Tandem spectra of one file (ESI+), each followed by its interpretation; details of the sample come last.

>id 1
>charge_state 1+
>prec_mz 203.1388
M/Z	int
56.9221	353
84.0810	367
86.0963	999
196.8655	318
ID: The ion is C9H19N2O3+. Class: Carboxylic acids and derivatives. (p = 0.95). tR 903 s. Collision energy 50.
Peaks: 84.0810 C5H10N+; 86.0963 C5H12N+

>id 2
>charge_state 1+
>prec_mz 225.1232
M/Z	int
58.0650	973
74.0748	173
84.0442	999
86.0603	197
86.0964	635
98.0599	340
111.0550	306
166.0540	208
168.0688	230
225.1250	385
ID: The ion is C11H17N2O3+. (p = 0.99). tR 903 s. Collision energy 50.
Peaks: 58.0650 C3H8N+; 84.0442 C4H6NO+; 86.0603 C4H8NO+; 86.0964 C5H12N+; 98.0599 C5H8NO+; 111.0550 C5H7N2O+; 225.1250 C11H17N2O3+ (precursor)

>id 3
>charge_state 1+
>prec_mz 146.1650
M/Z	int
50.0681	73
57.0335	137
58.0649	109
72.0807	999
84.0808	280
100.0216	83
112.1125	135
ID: spermidine, NCCCCNCCCN; C7H19N3, [M+H]+. No standard was run. Class: Organonitrogen compounds. (p = 0.92). tR 903 s. Collision energy 50.
Peaks: 58.0649 C3H8N+ loss of C4H12N2; 72.0807 C4H10N+ loss of C3H10N2
Candidates for C7H19N3 [M+H]+, with the chance of each: spermidine, NCCCCNCCCN: 0.92; something else: 0.08

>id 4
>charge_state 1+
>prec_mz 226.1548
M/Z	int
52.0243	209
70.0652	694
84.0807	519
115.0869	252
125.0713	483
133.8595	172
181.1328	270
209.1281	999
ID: Ion C11H20N3O2+, likely [M+H]+ of C11H19N3O2; structure open. (p = 0.80). tR 903 s. Collision energy 50.
Peaks: 70.0652 C4H8N+; 84.0807 C5H10N+; 115.0869 C5H11N2O+; 125.0713 C6H9N2O+; 181.1328 C10H17N2O+ loss of CH3NO; 209.1281 C11H17N2O2+ loss of NH3
Candidates for C11H19N3O2 [M+H]+, with the chance of each: NCCCCC1NC(=O)C2CCCN2C1=O: 0.30; something else: 0.70

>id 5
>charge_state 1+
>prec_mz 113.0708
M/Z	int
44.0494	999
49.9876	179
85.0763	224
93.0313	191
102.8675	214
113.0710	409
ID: The ion is C5H9N2O+. (p = 0.95). tR 903 s. Collision energy 50.
Peaks: 44.0494 C2H6N+ loss of C3H3NO; 85.0763 C4H9N2+ loss of CO; 113.0710 C5H9N2O+ (precursor)

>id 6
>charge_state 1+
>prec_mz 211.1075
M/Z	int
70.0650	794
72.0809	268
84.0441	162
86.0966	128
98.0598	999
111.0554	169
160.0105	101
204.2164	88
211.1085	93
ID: The ion is C10H15N2O3+. (p = 0.99). tR 903 s. Collision energy 50.
Peaks: 70.0650 C4H8N+; 72.0809 C4H10N+; 84.0441 C4H6NO+; 86.0966 C5H12N+; 98.0598 C5H8NO+; 111.0554 C5H7N2O+; 211.1085 C10H15N2O3+ (precursor)
Candidates for C10H14N2O3 [M+H]+, with the chance of each: Cyclic-Pro-hyp, O=C1C2CC(O)CN2C(=O)C2CCCN12: 0.10; something else: 0.90

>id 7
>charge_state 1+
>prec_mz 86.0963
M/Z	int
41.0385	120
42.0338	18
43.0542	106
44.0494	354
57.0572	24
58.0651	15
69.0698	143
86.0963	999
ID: The ion is C5H12N+. Possibly formed in the source. (p = 1.00). tR 904 s. Collision energy 50.
Peaks: 41.0385 C3H5+ loss of C2H7N; 42.0338 C2H4N+ loss of C3H8; 43.0542 C3H7+ loss of C2H5N; 44.0494 C2H6N+ loss of C3H6; 58.0651 C3H8N+ loss of C2H4; 69.0698 C5H9+ loss of NH3; 86.0963 C5H12N+ (precursor)

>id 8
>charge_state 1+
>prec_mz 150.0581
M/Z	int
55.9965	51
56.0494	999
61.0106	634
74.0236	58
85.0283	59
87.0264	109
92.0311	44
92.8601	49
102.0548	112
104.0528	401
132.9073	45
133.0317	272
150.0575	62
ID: Methionine, C5H11NO2S, [M+H]+, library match (level 2). SMILES CSCCC(N)C(=O)O. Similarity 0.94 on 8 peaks. tR 904 s. Collision energy 50.
Peaks: 56.0494 C3H6N+ loss of C2H6O2S; 61.0106 C2H5S+ loss of C3H7NO2; 74.0236 C2H4NO2+ loss of C3H8S; 85.0283 C4H5O2+ loss of CH7NS; 87.0264 C4H7S+ loss of CH5NO2; 102.0548 C4H8NO2+ loss of CH4S; 104.0528 C4H10NS+ loss of CH2O2; 133.0317 C5H9O2S+ loss of NH3; 150.0575 C5H12NO2S+ (precursor)

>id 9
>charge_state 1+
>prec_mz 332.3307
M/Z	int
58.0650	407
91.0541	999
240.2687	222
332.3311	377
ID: The ion is C23H42N+. Class: Benzene and substituted derivatives. (p = 1.00). tR 904 s. Collision energy 50.
Peaks: 58.0650 C3H8N+; 91.0541 C7H7+; 240.2687 C16H34N+ loss of C7H8; 332.3311 C23H42N+ (precursor)

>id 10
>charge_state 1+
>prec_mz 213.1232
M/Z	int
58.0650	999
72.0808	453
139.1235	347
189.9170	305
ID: The ion is C10H17N2O3+. (p = 0.97). tR 904 s. Collision energy 50.
Peaks: 58.0650 C3H8N+; 72.0808 C4H10N+; 139.1235 C8H15N2+ loss of C2H2O3

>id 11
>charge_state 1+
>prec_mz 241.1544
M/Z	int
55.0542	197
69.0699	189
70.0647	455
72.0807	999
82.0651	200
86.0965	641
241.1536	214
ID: The ion is C12H21N2O3+. (p = 1.00). tR 904 s. Collision energy 50.
Peaks: 55.0542 C4H7+; 69.0699 C5H9+; 70.0647 C4H8N+; 72.0807 C4H10N+; 82.0651 C5H8N+; 86.0965 C5H12N+; 241.1536 C12H21N2O3+ (precursor)

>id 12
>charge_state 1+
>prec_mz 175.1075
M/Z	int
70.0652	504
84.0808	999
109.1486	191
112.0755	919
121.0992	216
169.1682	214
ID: The ion is C7H15N2O3+. (p = 0.99). tR 904 s. Collision energy 50.
Peaks: 70.0652 C4H8N+; 84.0808 C5H10N+ loss of C2H5NO3; 112.0755 C6H10NO+ loss of CH5NO2
Candidates for C7H14N2O3 [M+H]+, with the chance of each: N-epsilon-Formyl-L-lysine, NC(CCCCNC=O)C(=O)O: 0.19; something else: 0.81

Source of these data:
Acquired on: Thermo Orbitrap Exploris 240
Run type: blank
Run details: material: Bacterial cells
Data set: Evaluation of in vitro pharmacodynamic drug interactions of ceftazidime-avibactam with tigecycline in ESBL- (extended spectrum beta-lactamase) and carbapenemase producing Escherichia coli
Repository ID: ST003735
